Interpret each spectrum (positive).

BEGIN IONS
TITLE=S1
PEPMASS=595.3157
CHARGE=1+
83.0854 3
86.0961 3
97.1009 3
104.1067 7 C5H14NO+
114.0369 4 C5H8NS+
159.0583 10 C6H11N2OS+
183.0417 7 C5H12O5P+
184.0730 87
184.0962 5 C9H14NO3+
185.0765 10
237.2207 16 C16H29O+
243.1157 10
261.1261 35
497.3398 100 C27H49N2O4S+ (H3PO4 lost)
END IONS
Ion C27H52N2O8PS+, likely [M+H]+ of C27H51N2O8PS; structure open. Class: Carboxylic acids and derivatives. Confidence 0.91. Elutes at 380 s. Collision energy 27.5.
Candidates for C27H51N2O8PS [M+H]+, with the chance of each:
- CCCCCCC=CCCCCCCCC(=O)SCCNC(=O)CCNC(=O)C(O)C(C)(C)COP(=O)(O)O 0.33
- none of these 0.67

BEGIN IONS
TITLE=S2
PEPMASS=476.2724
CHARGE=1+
85.0283 3
120.9661 8
131.0337 7
145.9973 3 C2H6NNaO3P+
164.0077 2 C2H8NNaO4P+
195.0027 4 C3H9NaO6P+
313.2727 19 C19H37O3+ (C2H7NNaO4P lost)
353.2645 2 C19H38NaO4+ (C2H6NO3P lost)
415.2208 19 C19H37NaO6P+ (C2H7NO lost)
433.2314 100 C19H39NaO7P+ (C2H5N lost)
476.2730 5 precursor
END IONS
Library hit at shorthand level: LPE 16:0 | C21H44NO7P | [M+Na]+. Belongs to lysophosphatidylethanolamine. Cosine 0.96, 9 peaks. Elutes at 381 s. Collision energy 27.5.

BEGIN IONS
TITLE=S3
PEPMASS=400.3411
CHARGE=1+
60.0810 14 C3H10N+
85.0283 100 C4H5O2+
144.1019 3
239.2365 4 C16H31O+ (C7H15NO3 lost)
341.2676 11 C20H37O4+ (C3H9N lost)
400.3412 64 precursor
END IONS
Ion formula C23H46NO4+; adduct and structure open. Class: Fatty Acyls. Confidence 1.00. Elutes at 360 s. Collision energy 27.5.

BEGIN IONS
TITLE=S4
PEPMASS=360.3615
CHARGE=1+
58.0655 5 C3H8N+
76.1001 1
91.0541 13 C7H7+
119.0844 1 C9H11+
124.8448 1
136.0801 1
268.2992 13 C18H38N+ (C7H8 lost)
360.3616 100 precursor
END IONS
Ion formula C25H46N+; adduct and structure open. Confidence 1.00. Elutes at 365 s. Collision energy 27.5.

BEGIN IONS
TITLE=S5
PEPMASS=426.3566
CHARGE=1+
60.0810 15 C3H10N+
85.0283 100 C4H5O2+
144.1017 4
265.2517 3
367.2837 5 C22H39O4+ (C3H9N lost)
426.3568 64 precursor
END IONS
Ion formula C25H48NO4+; adduct and structure open. Confidence 1.00. Elutes at 359 s. Collision energy 27.5.

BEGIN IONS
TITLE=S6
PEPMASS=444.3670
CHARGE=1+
60.0810 16 C3H10N+
85.0283 98 C4H5O2+
103.0388 6 C4H7O3+
144.1017 4 C7H14NO2+
145.0493 17 C6H9O4+
265.2519 2
367.2828 3
444.3674 100 precursor
END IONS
Level 3: CAR 18:0;O | C25H49NO5 | [M+H]+. Elutes at 374 s. Collision energy 27.5.

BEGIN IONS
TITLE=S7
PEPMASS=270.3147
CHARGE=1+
57.0703 1 C4H9+
71.0854 1 C5H11+ (C13H29N lost)
210.0741 1
270.3148 100 precursor
END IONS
Ion formula C18H40N+; adduct and structure open. Class: Organonitrogen compounds. Possibly formed in the source. Confidence 1.00. Elutes at 357 s. Collision energy 27.5.

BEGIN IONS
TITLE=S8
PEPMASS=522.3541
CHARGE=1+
86.0963 7 C5H12N+
104.1068 64 C5H14NO+
184.0730 100
339.2884 2
504.3435 7 C26H51NO6P+ (H2O lost)
522.3542 8 precursor
END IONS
Level 3: LPC 18:1 | C26H52NO7P | [M+H]+. Elutes at 378 s. Collision energy 27.5.

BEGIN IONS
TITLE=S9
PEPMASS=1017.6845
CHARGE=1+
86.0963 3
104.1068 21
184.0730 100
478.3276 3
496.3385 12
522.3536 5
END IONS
No annotation. Elutes at 366 s. Collision energy 27.5.

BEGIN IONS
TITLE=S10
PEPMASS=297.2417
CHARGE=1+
67.0543 18 C5H7+
69.0700 23 C5H9+
81.0699 32 C6H9+
95.0854 36 C7H11+
109.1010 25 C8H13+ (C10H20O3 lost)
121.1010 20 C9H13+ (C9H20O3 lost)
135.1166 26 C10H15+ (C8H18O3 lost)
153.1271 69 C10H17O+ (C8H16O2 lost)
169.1586 25 C11H21O+ (C7H12O2 lost)
183.1376 100 C11H19O2+ (C7H14O lost)
251.2364 42 C17H31O+ (CH2O2 lost)
256.2992 36
261.2211 21 C18H29O+ (2 H2O lost)
279.2309 39 C18H31O2+ (H2O lost)
END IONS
Ion formula C18H33O3+; adduct and structure open. Confidence 1.00. Elutes at 359 s. Collision energy 27.5.

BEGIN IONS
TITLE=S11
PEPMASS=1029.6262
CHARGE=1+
86.0964 13 C5H12N+
104.1068 100 C5H14NO+
184.0730 9
459.2496 3
475.2213 37
534.2943 25
END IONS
Ion formula C48H100KN2O14P2+; adduct and structure open. This ion alone may not settle the call. Confidence 0.91. Elutes at 369 s. Collision energy 27.5.

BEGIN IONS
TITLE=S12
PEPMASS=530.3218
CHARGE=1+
60.0810 3
67.0544 2
81.0699 3
86.0963 7 C5H12N+
93.0697 2
95.0854 3
104.1068 70 C5H14NO+
105.1101 12
184.0730 100
185.0765 19
347.3360 2
389.3041 23 C25H41O3+ (C2H8NO4P lost)
512.3912 7
END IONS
Ion formula C27H49NO7P+; adduct and structure open. Confidence 0.96. Elutes at 374 s. Collision energy 27.5.

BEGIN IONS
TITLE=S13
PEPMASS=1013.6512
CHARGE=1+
51.0273 3
86.0963 12 C5H12N+
104.1068 100 C5H14NO+
146.9815 5 C2H5NaO4P+
313.2726 3
459.2472 77
460.2513 3
518.3209 38 C24H50NNaO7P+
END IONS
Ion formula C48H100N2NaO14P2+; adduct and structure open. Confidence 0.99. Elutes at 368 s. Collision energy 27.5.

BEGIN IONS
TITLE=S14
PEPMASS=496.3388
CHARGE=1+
60.0810 2
86.0963 8 C5H12N+
104.1068 76 C5H14NO+
184.0730 100
258.1094 2
313.2728 3
478.3284 8 C24H49NO6P+ (H2O lost)
496.3391 11 precursor
END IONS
lysophosphatidylcholine; LPC 16:0; C24H50NO7P; [M+H]+. Elutes at 373 s. Collision energy 27.5.

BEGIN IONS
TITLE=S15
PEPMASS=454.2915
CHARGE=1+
57.0702 2
62.0603 17 C2H8NO+
71.0854 3
155.0099 5 C3H8O5P+
216.0633 2
282.2783 7 C18H36NO+ (C3H9O6P lost)
313.2729 100 C19H37O3+ (C2H8NO4P lost)
393.2381 2
END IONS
Level 3: LPE 16:0 | C21H44NO7P | [M+H]+. Elutes at 382 s. Collision energy 27.5.

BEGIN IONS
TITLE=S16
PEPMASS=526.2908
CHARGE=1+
67.0544 10 C5H7+
79.0542 7 C6H7+
81.0696 8 C6H9+
86.0962 7 C5H12N+
89.0596 30
91.0538 7 C7H7+
93.0698 9 C7H9+
133.0857 24
184.0730 100
185.0764 62
186.0773 82
187.0807 21
385.2729 49 C25H37O3+ (C2H8NO4P lost)
483.2469 10
END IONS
Ion formula C27H45NO7P+; adduct and structure open. Class: Glycerophospholipids. Confidence 0.96. Elutes at 366 s. Collision energy 27.5.

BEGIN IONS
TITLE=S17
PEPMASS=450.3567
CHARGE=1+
60.0810 11 C3H10N+
69.0699 5 C5H9+
81.0698 5 C6H9+
83.0854 5 C6H11+
85.0283 100 C4H5O2+
95.0853 7 C7H11+
97.1011 5 C7H13+
109.1009 4 C8H13+
123.1166 3
135.1163 3
144.1019 5 C7H14NO2+
289.2526 5 C20H33O+ (C7H15NO3 lost)
391.2833 6 C24H39O4+ (C3H9N lost)
450.3566 54 precursor
END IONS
Fragments are those of a acylcarnitine. Mass fits CAR 20:3, C27H47NO4, as [M+H]+. Elutes at 362 s. Collision energy 27.5.

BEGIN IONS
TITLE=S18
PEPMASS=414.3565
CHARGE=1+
57.0702 3
60.0811 10 C3H10N+
71.0854 8 C5H11+
85.0283 100 C4H5O2+
85.1011 5 C6H13+
89.0595 7
119.0854 2
121.0645 3
133.0857 2
144.1015 2
165.0909 5 C10H13O2+
271.1528 6
355.2840 13 C21H39O4+ (C3H9N lost)
414.3571 57 precursor
END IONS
Fragments are those of a acylcarnitine. Mass fits CAR 17:0, C24H47NO4, as [M+H]+. The spectrum gives chain length, not branching or attachment site. Elutes at 368 s. Collision energy 27.5.

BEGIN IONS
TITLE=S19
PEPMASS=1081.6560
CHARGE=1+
86.0963 11 C5H12N+
104.1068 100 C5H14NO+
105.1101 6
146.9816 2
184.0732 6
485.2649 3
492.3076 3
493.3081 10
501.2379 21
551.3863 3
552.3896 3
560.3079 13
END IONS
Ion formula C52H104KN2O14P2+; adduct and structure open. This ion alone may not settle the call. Confidence 0.96. Elutes at 382 s. Collision energy 27.5.

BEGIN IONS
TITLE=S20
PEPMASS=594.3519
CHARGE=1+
86.0963 27 C5H12N+
93.0697 3
104.1066 4 C5H14NO+
146.9815 100 C2H5NaO4P+
164.9919 3
184.0728 6
389.3039 27 C25H41O3+
411.2863 15
535.2787 37 C27H45NaO7P+ (C3H9N lost)
594.3505 5 precursor
END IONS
Lipid LPC 22:4 (C30H54NO7P, [M+Na]+); chains and positions are not fixed. Confidence 0.93. Elutes at 360 s. Collision energy 27.5.

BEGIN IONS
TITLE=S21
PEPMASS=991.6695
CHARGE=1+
86.0963 5 C5H12N+
104.1068 94 C5H14NO+
184.0731 100
258.1102 2
478.3282 17 C24H49NO6P+
496.3389 68 C24H51NO7P+
497.3420 3
END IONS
Ion formula C48H101N2O14P2+; adduct and structure open. Class: Glycerophospholipids. Confidence 0.98. Elutes at 368 s. Collision energy 27.5.

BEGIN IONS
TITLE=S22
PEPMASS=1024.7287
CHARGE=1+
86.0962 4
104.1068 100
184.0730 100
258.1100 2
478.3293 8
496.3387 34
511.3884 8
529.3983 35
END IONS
Not annotated. Elutes at 380 s. Collision energy 27.5.

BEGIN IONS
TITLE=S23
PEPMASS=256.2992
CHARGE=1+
57.0702 3 C4H9+ (C13H29N lost)
64.0726 1
71.0855 2 C5H11+ (C12H27N lost)
85.1011 1 C6H13+ (C11H25N lost)
256.2993 100 precursor
END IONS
Ion formula C17H38N+; adduct and structure open. Class: Organonitrogen compounds. Confidence 1.00. Elutes at 359 s. Collision energy 27.5.

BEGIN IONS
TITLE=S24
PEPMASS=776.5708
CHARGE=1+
57.0702 19 C4H9+
71.0856 20 C5H11+
73.0649 6 C4H9O+
85.1010 21 C6H13+
87.0438 7 C4H7O2+
89.0596 100 C4H9O2+
104.1069 4
117.0907 8 C6H13O2+
133.0856 46 C6H13O3+
146.9812 5
177.1114 16 C8H17O4+
184.0730 18
190.0448 4
458.6540 4
END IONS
Ion C38H82NO14+, likely [M+NH4]+ of C38H78O14; structure open. Class: Organooxygen compounds. Confidence 0.91. Elutes at 359 s. Collision energy 27.5.
Candidates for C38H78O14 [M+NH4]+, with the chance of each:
- CCCCCCCCCCCCOCCOCCOCCOCCOCCOCCOCCOCCOCCOCCOCCOCCOCCO 0.47
- none of these 0.53

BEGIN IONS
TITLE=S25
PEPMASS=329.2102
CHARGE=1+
98.9840 45
174.9920 6
187.1114 100 C13H15O+ (C8H14O2 lost)
199.1109 4
213.1271 5 C15H17O+ (C6H12O2 lost)
227.1421 8 C16H19O+ (C5H10O2 lost)
267.2675 3
268.2631 9
269.1898 15 C19H25O+ (C2H4O2 lost)
329.2098 13 precursor
END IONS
Ion C21H29O3+, likely [M+H]+ of C21H28O3; structure open. Class: Prenol lipids. Confidence 0.94. Elutes at 361 s. Collision energy 27.5.
Candidates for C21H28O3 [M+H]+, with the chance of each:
- methyl 7-oxodehydroabietate, COC(=O)C1(C)CCCC2(C)c3ccc(C(C)C)cc3C(=O)CC12 0.49
- COC(=O)C1(C)CCCC2(C)c3cc(O)c(C(C)C)cc3C=CC12 0.14
- C=C(C)c1cc(O)cc2c1CCC1C(C)(C(=O)OC)CCCC21C 0.06
- none of these 0.31

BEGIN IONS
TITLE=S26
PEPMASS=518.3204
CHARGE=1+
51.0273 4
86.0963 15 C5H12N+
104.1068 99 C5H14NO+
146.9815 19 C2H5NaO4P+
313.2730 9 C19H37O3+
459.2472 100 C21H41NaO7P+ (C3H9N lost)
518.3208 7 precursor
END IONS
LPC 16:0, C24H50NO7P, [M+Na]+ (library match). Belongs to lysophosphatidylcholine. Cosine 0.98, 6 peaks. Elutes at 377 s. Collision energy 27.5.

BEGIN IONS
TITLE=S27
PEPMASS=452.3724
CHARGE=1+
55.0546 3
60.0811 19 C3H10N+
69.0700 9 C5H9+
81.0700 3
83.0854 8 C6H11+
85.0283 100 C4H5O2+
95.0854 3
97.1011 6 C7H13+
111.1169 3
144.1016 4
452.3725 70 precursor
END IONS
Ion formula C27H50NO4+; adduct and structure open. Class: Fatty Acyls. Confidence 1.00. Elutes at 372 s. Collision energy 27.5.

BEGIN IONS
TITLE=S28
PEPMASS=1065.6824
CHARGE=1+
53.9179 3
86.0963 14 C5H12N+
104.1068 100 C5H14NO+
146.9815 8 C2H5NaO4P+
184.0733 7
339.2891 4
485.2630 75
486.2687 3
544.3367 29
END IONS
Ion formula C52H104N2NaO14P2+; adduct and structure open. Class: Glycerophospholipids. Confidence 0.99. Elutes at 380 s. Collision energy 27.5.

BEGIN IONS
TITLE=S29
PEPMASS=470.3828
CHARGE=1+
60.0810 17 C3H10N+
69.0699 3
81.0698 2
83.0854 3
85.0283 94 C4H5O2+
95.0854 3
97.1010 4 C7H13+
103.0386 4 C4H7O3+
123.1166 2
144.1015 4 C7H14NO2+
145.0493 18 C6H9O4+
470.3830 100 precursor
END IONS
Fragments are those of a acylcarnitine. Mass fits CAR 20:1;O, C27H51NO5, as [M+H]+. Elutes at 381 s. Collision energy 27.5.

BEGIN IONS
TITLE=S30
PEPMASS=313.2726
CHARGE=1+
57.0338 3 C3H5O+
57.0702 27 C4H9+
67.0543 3 C5H7+
69.0699 4 C5H9+
71.0856 26 C5H11+
81.0697 8 C6H9+
83.0854 11 C6H11+
85.1010 13 C6H13+
95.0854 14 C7H11+
97.1009 9 C7H13+
109.1009 11 C8H13+
111.1167 3 C8H15+
123.1167 4 C9H15+ (C10H22O3 lost)
313.2729 100 precursor
END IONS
Ion formula C19H37O3+; adduct and structure open. Class: Glycerolipids. Possibly formed in the source. Confidence 1.00. Elutes at 383 s. Collision energy 27.5.

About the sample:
MS platform: Thermo Q Exactive Orbitrap
Run type: pooled QC
Method: positive mode
Run details: genotype: WT; chromatography: Reversed phase; Imtakt Cadenza CD-C18 (150 x 2.1mm, 3um); treatment: Control Diet; material: Heart
Data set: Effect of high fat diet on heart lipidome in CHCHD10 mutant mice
